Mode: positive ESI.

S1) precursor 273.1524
s above 30% of base peak: m/z 95.0856 [C7H11+] 135.1169 [C10H15+] 189.1639 [C14H21+ (H4O3S lost)] 255.1381 273.1495 [C14H25O3S+ (precursor)]
m 5-30%: m/z 81.0701 [C6H9+] 107.0853 [C8H11+] 109.1010 [C8H13+] 119.0857 [C9H11+] 121.1013 [C9H13+] 133.1014 [C10H13+] 149.1328 [C11H17+] 161.1327 [C12H17+] 199.0961 213.1283 215.0471 227.1433 237.1844
Annotation: Composition C14H25O3S+; not identified further. Another ion of the same compound would help confirm this. Elutes at 510 s.

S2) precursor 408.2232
s above 30% of base peak: m/z 187.0965 [C9H15O4+]
m 5-30%: m/z 111.0441 [C6H7O2+] 115.0754 [C6H11O2+] 129.0546 [C6H9O3+] 143.0703 [C7H11O3+] 155.0703 [C8H11O3+] 161.0809 [C7H13O4+] 249.1333 [C11H21O6+]
w below 5%: m/z 83.0493 [C5H7O+] 97.0648 99.0804 217.1072 [C10H17O5+]
Annotation: Likely formula C18H30O9 ([M+NH4]+, ion C18H34NO9+). Likely class: Carboxylic acids and derivatives. Elutes at 518 s.
Ranked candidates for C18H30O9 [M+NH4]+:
  COC(=O)CCCCC(=O)OCCOCCOC(=O)CCCCC(=O)OC (in silico) (0.16)
  CCCC(C(=O)OC)C(=O)OCCOCCOC(=O)C(CCC)C(=O)OC (0.05)
  COC(=O)C(C(=O)OCCOCCOC(=O)C(C(=O)OC)C(C)C)C(C)C (0.05)
  not listed (0.74)

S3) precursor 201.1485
s above 30% of base peak: m/z 81.0701 [C6H9+] 123.1169 [C9H15+ (C2H6O3 lost)] 133.1012 [C10H13+ (CH8O3 lost)] 187.1330 [C10H19O3+ (CH2 lost)]
m 5-30%: m/z 83.0857 [C6H11+] 93.0699 [C7H9+] 95.0856 [C7H11+] 105.0700 [C8H9+ (C3H12O3 lost)] 109.1012 [C8H13+ (C3H8O3 lost)] 111.0804 [C7H11O+ (C4H10O2 lost)] 128.1434 151.1121 [C10H15O+ (CH6O2 lost)] 169.1226 [C10H17O2+ (CH4O lost)]
w below 5%: m/z 85.0649 97.1014 107.0856 [C8H11+ (C3H10O3 lost)] 141.1275 [C9H17O+ (C2H4O2 lost)] 145.1332
Annotation: Likely formula C11H20O3 ([M+H]+, ion C11H21O3+). Elutes at 518 s.
Ranked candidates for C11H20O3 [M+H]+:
  Methyl 9-oxodecanoate, COC(=O)CCCCCCCC(C)=O (0.43)
  methyl (2S,4S,6R)-2,4,6-trimethyl-7-oxoheptanoate, COC(=O)C(C)CC(C)CC(C)C=O (0.05)
  not listed (0.52)

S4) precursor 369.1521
s above 30% of base peak: m/z 183.0629 [C7H12NaO4+] 369.1521 [C16H26NaO8+ (precursor)]
m 5-30%: m/z 155.0707 [C8H11O3+] 187.0968 [C9H15O4+] 198.1490 209.0788 [C9H14NaO4+]
w below 5%: m/z 80.9478 98.0968 99.0806 107.0856 111.0440 [C6H7O2+] 114.0917 123.0803 126.0917 133.1011 170.1544 324.3253 334.2060
Annotation: Likely formula C16H26O8 ([M+Na]+, ion C16H26NaO8+). Elutes at 521 s.
Ranked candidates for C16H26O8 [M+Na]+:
  COC(=O)CCCCC(=O)OCCOC(=O)CCCCC(=O)OC (in silico) (0.14)
  COC(=O)CCCCC(=O)COCOC(=O)CCCCC(=O)OC (0.06)
  not listed (0.80)

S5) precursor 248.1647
s above 30% of base peak: m/z 98.0965 [C6H12N+] 126.0915 [C7H12NO+] 135.0805 [C9H11O+]
m 5-30%: m/z 114.0915 [C6H12NO+]
w below 5%: m/z 248.1644 [C15H22NO2+ (precursor)]
Annotation: Composition C15H22NO2+; not identified further. Elutes at 524 s.

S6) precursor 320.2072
s above 30% of base peak: m/z 111.0442 [C6H7O2+] 115.0755 [C6H11O2+] 125.0962 [C8H13O+] 129.0547 [C6H9O3+] 143.0704 [C7H11O3+] 161.0811 [C7H13O4+]
m 5-30%: m/z 83.0494 [C5H7O+] 97.0650 [C6H9O+] 97.1013 [C7H13+] 101.0599 [C5H9O2+] 143.1068 [C8H15O2+] 147.0653 [C6H11O4+] 157.1227 [C9H17O2+] 253.1431 [C14H21O4+ (CH9NO2 lost)] 267.1591 [C15H23O4+ (2 H2O + NH3 lost)] 289.1644 [C14H25O6+ (CH5N lost)] 303.1813 [C15H27O6+ (NH3 lost)] 320.2109 [C15H30NO6+ (precursor)]
Annotation: Composition C15H30NO6+; not identified further. Elutes at 525 s.

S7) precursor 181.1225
s above 30% of base peak: m/z 95.0856 [C7H11+ (C4H6O2 lost)] 181.1224 [C11H17O2+ (precursor)]
m 5-30%: m/z 81.0701 [C6H9+] 85.0286 [C4H5O2+ (C7H12 lost)] 93.0700 [C7H9+ (C4H8O2 lost)] 105.0700 [C8H9+ (C3H8O2 lost)] 107.0856 [C8H11+ (C3H6O2 lost)] 109.1013 [C8H13+ (C3H4O2 lost)] 121.1012 [C9H13+ (C2H4O2 lost)] 123.0806 [C8H11O+ (C3H6O lost)] 135.1169 [C10H15+ (CH2O2 lost)] 163.1118 [C11H15O+ (H2O lost)]
w below 5%: m/z 79.0545 [C6H7+] 97.0649 111.0805 139.1119 [C9H15O+ (C2H2O lost)] 145.1014 [C11H13+ (2 H2O lost)] 153.1277
Annotation: Composition C11H17O2+; not identified further. Elutes at 527 s.

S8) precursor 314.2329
s above 30% of base peak: m/z 111.0442 [C6H7O2+] 126.0916 159.1170 [C12H15+] 219.1384 [C14H19O2+ (C3H13NO2 lost)] 233.1536 [C15H21O2+ (C2H11NO2 lost)] 237.1488 [C14H21O3+ (C3H11NO lost)]
m 5-30%: m/z 81.0703 [C6H9+] 98.0966 99.0440 [C5H7O2+] 114.0914 121.1010 [C9H13+] 143.0705 [C7H11O3+] 155.1434 [C10H19O+] 163.0757 [C10H11O2+] 201.1272 [C14H17O+] 265.1431 269.1765 296.2379
Annotation: Composition C17H32NO4+; not identified further. Elutes at 528 s.

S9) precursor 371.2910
s above 30% of base peak: m/z 226.1441 [C12H20NO3+] 243.1706 [C12H23N2O3+]
m 5-30%: m/z 98.0966 [C6H12N+] 116.1072 [C6H14NO+] 198.1490 [C11H20NO2+] 225.1601 [C12H21N2O2+] 244.1549 [C12H22NO4+] 299.2333 [C16H31N2O3+ (C4H8O lost)] 354.2643 [C20H36NO4+ (NH3 lost)] 371.2857
w below 5%: m/z 81.0701 [C6H9+] 99.0806 [C6H11O+] 100.0757 111.1170 [C8H15+] 128.0707 [C6H10NO2+] 208.1334 210.1487 228.1594
Annotation: Composition C20H39N2O4+; not identified further. Elutes at 528 s.

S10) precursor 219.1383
s above 30% of base peak: m/z 157.1014 [C12H13+ (C2H6O2 lost)] 159.1171 [C12H15+ (C2H4O2 lost)] 219.1383 [C14H19O2+ (precursor)]
m 5-30%: m/z 81.0701 [C6H9+] 82.9452 105.0701 [C8H9+] 119.0855 [C9H11+] 121.1013 [C9H13+ (C5H6O2 lost)] 131.0857 [C10H11+ (C4H8O2 lost)] 145.1015 [C11H13+ (C3H6O2 lost)] 159.0810 [C11H11O+ (C3H8O lost)] 161.0962 [C11H13O+ (C3H6O lost)] 163.0758 [C10H11O2+ (C4H8 lost)] 173.1327 [C13H17+ (CH2O2 lost)] 177.0916 [C11H13O2+ (C3H6 lost)] 177.1272 [C12H17O+ (C2H2O lost)] 183.1168 [C14H15+ (2 H2O lost)] 201.1278 [C14H17O+ (H2O lost)]
Annotation: Composition C14H19O2+; not identified further. Co-elutes with S8, which gives this ion as a fragment: possibly formed in the source. Elutes at 528 s.

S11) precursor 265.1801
s above 30% of base peak: m/z 233.1539 [C15H21O2+ (CH4O lost)]
m 5-30%: m/z 107.0855 [C8H11+] 135.0806 [C9H11O+] 187.1120 [C13H15O+ (C3H10O2 lost)] 189.1276 [C13H17O+ (C3H8O2 lost)] 205.1221 [C13H17O2+ (C3H8O lost)] 247.1330 265.1798 [C16H25O3+ (precursor)]
w below 5%: m/z 81.0701 [C6H9+] 95.0857 [C7H11+] 105.0699 109.0650 119.0856 145.1013 [C11H13+] 147.0807 165.0913 183.1021 [C10H15O3+ (C6H10 lost)] 247.1695
Annotation: Composition C16H25O3+; not identified further. Elutes at 534 s.

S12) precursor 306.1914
s above 30% of base peak: m/z 117.0547 [C5H9O3+]
m 5-30%: m/z 169.1226 [C10H17O2+] 213.1481 [C12H21O3+ (C2H7NO3 lost)] 229.1436 [C12H21O4+ (C2H7NO2 lost)] 257.1387 [C13H21O5+ (CH7NO lost)]
w below 5%: m/z 81.0700 95.0856 109.1014 [C8H13+] 126.0914 137.0965 165.0913 [C10H13O2+] 289.1848
Annotation: Likely formula C14H24O6 ([M+NH4]+, ion C14H28NO6+). Elutes at 534 s.

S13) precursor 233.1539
s above 30% of base peak: m/z 159.1170 [C12H15+ (C3H6O2 lost)] 171.1383 173.0963 [C12H13O+ (C3H8O lost)] 173.1327 [C13H17+ (C2H4O2 lost)] 192.1388 201.0912 215.1073 233.1527 [C15H21O2+ (precursor)]
m 5-30%: m/z 105.0702 [C8H9+] 119.0489 [C8H7O+] 131.0857 [C10H11+] 137.0966 [C9H13O+ (C6H8O lost)] 145.1012 [C11H13+ (C4H8O2 lost)] 157.1014 [C12H13+ (C3H8O2 lost)] 159.0809 [C11H11O+ (C4H10O lost)] 171.1170 [C13H15+ (C2H6O2 lost)] 189.1277 [C13H17O+ (C2H4O lost)] 215.1429 [C15H19O+ (H2O lost)]
Annotation: Composition C15H21O2+; not identified further. Elutes at 534 s.

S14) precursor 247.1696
s above 30% of base peak: m/z 247.1695 [C16H23O2+ (precursor)]
m 5-30%: m/z 115.0754 [C6H11O2+] 124.0871 135.0804 [C9H11O+] 147.0806 [C10H11O+] 173.0964 [C12H13O+ (C4H10O lost)] 187.1120 [C13H15O+ (C3H8O lost)] 189.1275 [C13H17O+ (C3H6O lost)] 229.1236 229.1588 [C16H21O+ (H2O lost)]
w below 5%: m/z 121.1011 [C9H13+] 133.1016 [C10H13+] 145.1011 [C11H13+] 159.1170 [C12H15+ (C4H8O2 lost)] 173.1328 [C13H17+ (C3H6O2 lost)] 174.1408 [C13H18+•] 187.1479 [C14H19+ (C2H4O2 lost)] 205.1584 [C14H21O+ (C2H2O lost)]
Annotation: Composition C16H23O2+; not identified further. Elutes at 539 s.

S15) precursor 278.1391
s above 30% of base peak: m/z 98.0965 [C6H12N+] 126.0914 [C7H12NO+] 165.0548 [C9H9O3+]
m 5-30%: m/z 114.0915 [C6H12NO+]
w below 5%: m/z 261.1527 278.1425
Annotation: Composition C15H20NO4+; not identified further. Elutes at 540 s.

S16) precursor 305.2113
s above 30% of base peak: m/z 245.1902 [C17H25O+ (C2H4O2 lost)] 287.2007 [C19H27O2+ (H2O lost)]
m 5-30%: m/z 85.0649 119.0856 [C9H11+] 143.0856 157.1014 [C12H13+] 161.0961 171.1168 [C13H15+] 185.1324 [C14H17+] 227.1796 [C17H23+ (C2H6O3 lost)] 229.1593 [C16H21O+ (C3H8O2 lost)] 241.1950 [C18H25+ (CH2O2 + H2O lost)] 244.1825 259.2059 [C18H27O+ (CH2O2 lost)] 269.1902 [C19H25O+ (2 H2O lost)] 305.2112 [C19H29O3+ (precursor)]
w below 5%: m/z 201.1640 213.1277
Annotation: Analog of hydroxyprogesterone (CC(=O)C1(O)CCC2C3CCC4=CC(=O)CCC4(C)C3CCC21C); mass difference -26.0157, -C2H2. 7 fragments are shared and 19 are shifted. Likely C19H28O3, observed as [M+H]+. The link is tentative. Elutes at 542 s.

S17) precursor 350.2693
s above 30% of base peak: m/z 287.2007 [C19H27O2+ (C2H9NO lost)] 305.2112 [C19H29O3+ (C2H7N lost)]
m 5-30%: m/z 227.1792 245.1904 [C17H25O+] 269.1902 [C19H25O+ (C2H11NO2 lost)]
w below 5%: m/z 85.0649 119.0857 143.0856 145.1014 157.1013 161.0963 171.1172 185.1321 213.1281 241.1943 243.1744 259.2060 [C18H27O+ (C3H9NO2 lost)] 333.2076
Annotation: Composition C21H36NO3+; not identified further. Elutes at 542 s.

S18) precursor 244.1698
s above 30% of base peak: m/z 126.0914 [C7H12NO+] 244.1697 [C16H22NO+ (precursor)]
m 5-30%: m/z 98.0965 [C6H12N+] 131.0856 [C10H11+]
w below 5%: m/z 209.1531 212.1646 226.1802 227.0845 227.1642
Annotation: Composition C16H22NO+; not identified further. Elutes at 542 s.

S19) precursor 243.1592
s above 30% of base peak: m/z 147.1169 [C11H15+ (C2H8O4 lost)] 165.1277 [C11H17O+ (C2H6O3 lost)] 201.1275 225.1278 226.0813 229.1436 [C12H21O4+ (CH2 lost)]
m 5-30%: m/z 81.0700 [C6H9+] 95.0857 [C7H11+] 105.0102 105.0700 [C8H9+] 119.0857 [C9H11+] 123.1169 [C9H15+] 157.1012 [C12H13+ (CH10O4 lost)] 175.1119 [C12H15O+ (CH8O3 lost)] 183.1167 193.1225 [C12H17O2+ (CH6O2 lost)] 197.1326 211.1331 [C12H19O3+ (CH4O lost)]
Annotation: Likely formula C13H22O4 ([M+H]+, ion C13H23O4+). Elutes at 547 s.

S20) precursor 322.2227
s above 30% of base peak: m/z 229.1437 [C12H21O4+ (C3H11NO2 lost)]
m 5-30%: m/z 97.1013 [C7H13+] 103.0755 [C5H11O2+] 125.0962 [C8H13O+] 179.0702 187.1330 [C10H19O3+] 273.1702 [C14H25O5+ (CH7NO lost)]
w below 5%: m/z 107.0857 135.0804 153.0912 [C9H13O2+] 197.1170 199.1329 199.1693 203.1279 [C10H19O4+] 287.1652 305.1738
Annotation: Likely formula C15H28O6 ([M+NH4]+, ion C15H32NO6+). Elutes at 552 s.
Ranked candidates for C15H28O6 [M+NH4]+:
  bis(2-methoxyethyl) nonanedioate, COCCOC(=O)CCCCCCCC(=O)OCCOC (0.09)
  COCCOCCOC(=O)CCCCCCCCC(=O)O (in silico) (0.06)
  COCCOCCOC(=O)CCCCCCCC(=O)OC (in silico) (0.04)
  not listed (0.81)

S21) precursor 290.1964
s above 30% of base peak: m/z 181.1224 [C11H17O2+] 191.1067 [C12H15O2+ (C2H13NO3 lost)] 209.1173 [C12H17O3+ (C2H11NO2 lost)] 227.1279 [C12H19O4+ (C2H9NO lost)] 241.1436 [C13H21O4+ (CH7NO lost)]
m 5-30%: m/z 109.1013 [C8H13+] 111.0441 [C6H7O2+] 126.0914 135.1169 [C10H15+] 145.1012 [C11H13+] 153.1275 [C10H17O+] 163.1118 [C11H15O+] 173.0962 [C12H13O+] 177.0912 [C11H13O2+]
w below 5%: m/z 111.0805 121.1012 147.1169 149.0963
Annotation: Composition C14H28NO5+; not identified further. Elutes at 557 s.

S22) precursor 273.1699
s above 30% of base peak: m/z 111.0441 [C6H7O2+] 153.1275 [C10H17O+] 163.1119 [C11H15O+] 181.1224 [C11H17O2+ (C3H8O3 lost)] 191.1068 [C12H15O2+ (C2H10O3 lost)] 209.1172 [C12H17O3+ (C2H8O2 lost)] 227.1278 [C12H19O4+ (C2H6O lost)]
m 5-30%: m/z 81.0700 [C6H9+] 83.0494 [C5H7O+] 109.1013 [C8H13+] 111.0806 [C7H11O+] 121.1012 [C9H13+] 135.1170 [C10H15+] 145.1013 [C11H13+] 173.0964 [C12H13O+] 200.1001 241.1434 [C13H21O4+ (CH4O lost)] 255.1383
Annotation: Likely formula C14H24O5 ([M+H]+, ion C14H25O5+). Elutes at 557 s.

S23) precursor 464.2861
s above 30% of base peak: m/z 97.1014 [C7H13+] 125.0962 [C8H13O+] 189.1123 [C9H17O4+] 227.1281 [C12H19O4+] 245.1387 [C12H21O5+] 429.2492 [C22H37O8+ (H2O + NH3 lost)]
m 5-30%: m/z 83.0856 [C6H11+] 93.0701 [C7H9+] 107.0857 [C8H11+] 135.0807 [C9H11O+] 153.0911 [C9H13O2+] 171.1020 [C9H15O3+] 187.0966 [C9H15O4+] 203.1278 [C10H19O4+] 259.1544 [C13H23O5+] 329.1596 397.2252
w below 5%: m/z 217.1068 [C10H17O5+]
Annotation: Likely formula C22H38O9 ([M+NH4]+, ion C22H42NO9+). Elutes at 566 s.
Ranked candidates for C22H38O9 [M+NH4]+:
  COC(=O)CCCCCCCC(=O)OCC(O)COC(=O)CCCCCCCC(=O)O (in silico) (0.05)
  COC(=O)CCCCCCCC(=O)OC(CO)COC(=O)CCCCCCCC(=O)O (in silico) (0.04)
  COC(=O)CCCCCCCC(=O)OCC(CO)OC(=O)CCCCCCCC(=O)O (in silico) (0.04)
  not listed (0.87)

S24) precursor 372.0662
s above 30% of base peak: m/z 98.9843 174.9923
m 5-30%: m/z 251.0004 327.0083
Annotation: No annotation. Elutes at 567 s.

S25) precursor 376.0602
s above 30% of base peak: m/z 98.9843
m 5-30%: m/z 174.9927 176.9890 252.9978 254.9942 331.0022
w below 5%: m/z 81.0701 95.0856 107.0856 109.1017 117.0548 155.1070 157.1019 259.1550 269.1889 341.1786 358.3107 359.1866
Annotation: No confident match or formula. Elutes at 568 s.

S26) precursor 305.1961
s above 30% of base peak: m/z 89.0599 [C4H9O2+] 111.0443 [C6H7O2+] 115.0755 [C6H11O2+] 155.0705 [C8H11O3+] 187.0967 [C9H15O4+] 287.2003
m 5-30%: m/z 83.0493 [C5H7O+] 85.0651 [C5H9O+] 97.0652 [C6H9O+] 129.0548 [C6H9O3+] 143.0706 [C7H11O3+] 145.1224 [C8H17O2+] 161.0812 [C7H13O4+] 163.1337 [C8H19O3+] 171.1167 [C13H15+] 227.1796 245.1906 269.1894
Annotation: Likely formula C15H28O6 ([M+H]+, ion C15H29O6+). Elutes at 568 s.

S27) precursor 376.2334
s above 30% of base peak: m/z 111.0442 [C6H7O2+] 157.0862 [C8H13O3+]
m 5-30%: m/z 83.0493 [C5H7O+] 97.0651 [C6H9O+] 107.0854 [C8H11+] 115.0754 [C6H11O2+] 125.0600 [C7H9O2+] 129.0551 [C6H9O3+] 143.0701 [C7H11O3+] 149.0964 [C10H13O+] 161.0816 [C7H13O4+] 167.0706 [C9H11O3+] 167.1066 [C10H15O2+] 199.1328 [C11H19O3+] 277.1453 295.1541 [C16H23O5+ (C2H11NO2 lost)] 313.1638 327.1808 [C17H27O6+ (CH7NO lost)]
Annotation: Likely formula C18H30O7 ([M+NH4]+, ion C18H34NO7+). Elutes at 575 s.

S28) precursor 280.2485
s above 30% of base peak: m/z 89.0598 133.0860 151.0967 [C6H15O4+] 263.2221 [C14H31O4+ (NH3 lost)]
m 5-30%: m/z 238.1314
w below 5%: m/z 107.0703 [C4H11O3+] 201.1845
Annotation: Likely formula C14H30O4 ([M+NH4]+, ion C14H34NO4+). Elutes at 578 s.
Ranked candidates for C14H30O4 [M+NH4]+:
  2-[2-(2-octoxyethoxy)ethoxy]ethanol, CCCCCCCCOCCOCCOCCO (0.43)
  not listed (0.57)

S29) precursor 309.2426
s above 30% of base peak: m/z 165.1277 [C11H17O+] 277.2164 [C18H29O2+ (CH4O lost)] 309.2411 [C19H33O3+ (precursor)]
m 5-30%: m/z 79.0545 [C6H7+] 81.0701 [C6H9+] 85.1014 [C6H13+] 93.0700 [C7H9+] 95.0493 [C6H7O+] 95.0856 [C7H11+] 97.1013 [C7H13+] 107.0856 [C8H11+] 109.1014 [C8H13+] 113.0962 [C7H13O+] 121.1012 [C9H13+] 125.0962 [C8H13O+] 133.1012 [C10H13+] 151.1119 [C10H15O+] 203.1274
Annotation: Composition C19H33O3+; not identified further. Elutes at 582 s.

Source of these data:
Source given for the study: environmental samples
Acquired on: Q Exactive
Setting: coral reef
Material: reef water dissolved organic matter
Title: Moorea2021 Diel PearlJam Recharge
Keywords: Coral reefs, DOM
